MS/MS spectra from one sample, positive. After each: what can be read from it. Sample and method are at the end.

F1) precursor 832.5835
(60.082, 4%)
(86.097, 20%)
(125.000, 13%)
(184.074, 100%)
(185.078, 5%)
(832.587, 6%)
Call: Main product ions: 184.074 C5H15NO4P+, 125.000 C2H6O4P+, 86.097 C5H12N+. Lipid: PC 40:7 (C48H82NO8P, [M+H]+). tR 694 s.

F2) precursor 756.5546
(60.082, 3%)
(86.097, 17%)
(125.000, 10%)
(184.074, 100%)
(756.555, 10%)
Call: Peaks explained: 184.074 C5H15NO4P+, 125.000 C2H6O4P+, 86.097 C5H12N+. Fragments are those of a phosphatidylcholine. Mass fits PC 34:3, C42H78NO8P, as [M+H]+. Sum composition; the individual chains are not resolved. tR 696 s.

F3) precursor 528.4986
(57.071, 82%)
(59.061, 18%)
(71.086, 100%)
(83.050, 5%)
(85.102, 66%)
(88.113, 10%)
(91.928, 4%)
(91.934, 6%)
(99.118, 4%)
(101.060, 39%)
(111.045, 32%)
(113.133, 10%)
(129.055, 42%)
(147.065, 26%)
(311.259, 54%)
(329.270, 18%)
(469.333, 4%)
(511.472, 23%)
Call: Composition C32H66NO4+; not identified further. Class: Fatty Acyls. Confidence 1.00. tR 698 s.

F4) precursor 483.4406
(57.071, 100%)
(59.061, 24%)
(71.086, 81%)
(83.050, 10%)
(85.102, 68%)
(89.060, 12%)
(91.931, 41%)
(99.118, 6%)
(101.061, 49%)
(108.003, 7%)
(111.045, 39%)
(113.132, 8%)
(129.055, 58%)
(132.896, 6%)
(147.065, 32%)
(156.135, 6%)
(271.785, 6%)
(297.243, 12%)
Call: Ion C30H59O4+, likely [M+H]+ of C30H58O4; structure open. Class: Fatty Acyls. Confidence 0.97. tR 698 s.
Ranked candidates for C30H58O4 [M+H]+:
  bis(10-methylundecyl) hexanedioate, CC(C)CCCCCCCCCOC(=O)CCCCC(=O)OCCCCCCCCCC(C)C 0.24
  didodecyl hexanedioate, CCCCCCCCCCCCOC(=O)CCCCC(=O)OCCCCCCCCCCCC 0.09
  bis(2-ethyldecyl) hexanedioate, CCCCCCCCC(CC)COC(=O)CCCCC(=O)OCC(CC)CCCCCCCC 0.05
  bis(2-butyloctyl) hexanedioate, CCCCCCC(CCCC)COC(=O)CCCCC(=O)OCC(CCCC)CCCCCC 0.04
  something else 0.58

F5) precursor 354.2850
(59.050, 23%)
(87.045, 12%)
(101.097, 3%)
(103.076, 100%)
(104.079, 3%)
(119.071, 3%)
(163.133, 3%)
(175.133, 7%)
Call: Ion C17H40NO6+, likely [M+NH4]+ of C17H36O6; structure open. Class: Organooxygen compounds. Confidence 0.95. tR 700 s.
Ranked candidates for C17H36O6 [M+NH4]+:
  CCCCOCCOCCOCOCCOCCOCCCC 0.42
  something else 0.58

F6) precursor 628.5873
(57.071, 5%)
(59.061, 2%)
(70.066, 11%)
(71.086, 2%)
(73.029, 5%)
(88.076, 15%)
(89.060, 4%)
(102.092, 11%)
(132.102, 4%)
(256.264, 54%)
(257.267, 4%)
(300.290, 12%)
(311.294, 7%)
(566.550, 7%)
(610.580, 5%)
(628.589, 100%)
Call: Assigned ions: 300.290 C18H38NO2+, 256.264 C16H34NO+, 88.076 C4H10NO+, 70.066 C4H8N+. Level 4: C38H78NO5+. tR 702 s.

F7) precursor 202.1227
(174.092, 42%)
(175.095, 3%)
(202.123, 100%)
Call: Composition C13H16NO+; not identified further. Confidence 1.00. tR 702 s.

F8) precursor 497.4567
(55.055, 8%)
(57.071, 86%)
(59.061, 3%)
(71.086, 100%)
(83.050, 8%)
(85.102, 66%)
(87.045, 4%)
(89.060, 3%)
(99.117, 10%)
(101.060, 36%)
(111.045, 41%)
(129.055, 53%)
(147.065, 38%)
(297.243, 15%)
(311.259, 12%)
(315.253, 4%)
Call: Composition C31H61O4+; not identified further. Class: Fatty Acyls. Confidence 0.98. tR 702 s.

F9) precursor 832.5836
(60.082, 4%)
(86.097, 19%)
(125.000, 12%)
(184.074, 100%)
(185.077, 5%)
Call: PC 40:7, C48H82NO8P, [M+H]+; phosphatidylcholine by its class-specific fragments. tR 703 s.

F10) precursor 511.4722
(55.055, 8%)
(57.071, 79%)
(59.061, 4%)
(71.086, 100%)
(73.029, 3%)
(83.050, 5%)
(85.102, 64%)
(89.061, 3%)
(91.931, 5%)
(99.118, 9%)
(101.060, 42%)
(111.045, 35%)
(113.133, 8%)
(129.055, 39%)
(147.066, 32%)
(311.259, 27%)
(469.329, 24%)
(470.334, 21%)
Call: Assigned ions: 101.060 C5H9O2+, 85.102 C6H13+, 71.086 C5H11+, 57.071 C4H9+. Composition C32H63O4+; not identified further. Class: Fatty Acyls. Confidence 0.99. tR 703 s.

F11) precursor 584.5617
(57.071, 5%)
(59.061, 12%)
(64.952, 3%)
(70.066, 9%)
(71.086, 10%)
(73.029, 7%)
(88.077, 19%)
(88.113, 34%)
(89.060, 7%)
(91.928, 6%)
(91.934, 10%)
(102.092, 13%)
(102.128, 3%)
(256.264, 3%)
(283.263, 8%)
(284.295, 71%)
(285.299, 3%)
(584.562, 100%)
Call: Peaks explained: 284.295 C18H38NO+, 283.263 C18H35O2+, 73.029 C3H5O2+, 71.086 C5H11+. Composition C36H74NO4+; not identified further. Confidence 0.91. tR 707 s.

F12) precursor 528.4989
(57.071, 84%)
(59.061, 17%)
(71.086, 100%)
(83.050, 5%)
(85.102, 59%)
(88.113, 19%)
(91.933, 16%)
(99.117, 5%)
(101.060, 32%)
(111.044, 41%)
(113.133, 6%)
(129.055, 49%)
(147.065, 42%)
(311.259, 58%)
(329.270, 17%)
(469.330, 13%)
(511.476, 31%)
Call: Fragment formulas: 129.055 C6H9O3+, 85.102 C6H13+, 71.086 C5H11+, 57.071 C4H9+. Composition C32H66NO4+; not identified further. Class: Fatty Acyls. Confidence 1.00. tR 708 s.

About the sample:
Organism or sample type: Homo sapiens
Mass spectrometer: Q-Exactive
Preparation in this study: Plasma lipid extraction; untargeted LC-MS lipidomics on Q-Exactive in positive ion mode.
Method: positive mode LC-MS, Q-Exactive
Material: plasma
Clinical group: early-stage lung cancer
Study: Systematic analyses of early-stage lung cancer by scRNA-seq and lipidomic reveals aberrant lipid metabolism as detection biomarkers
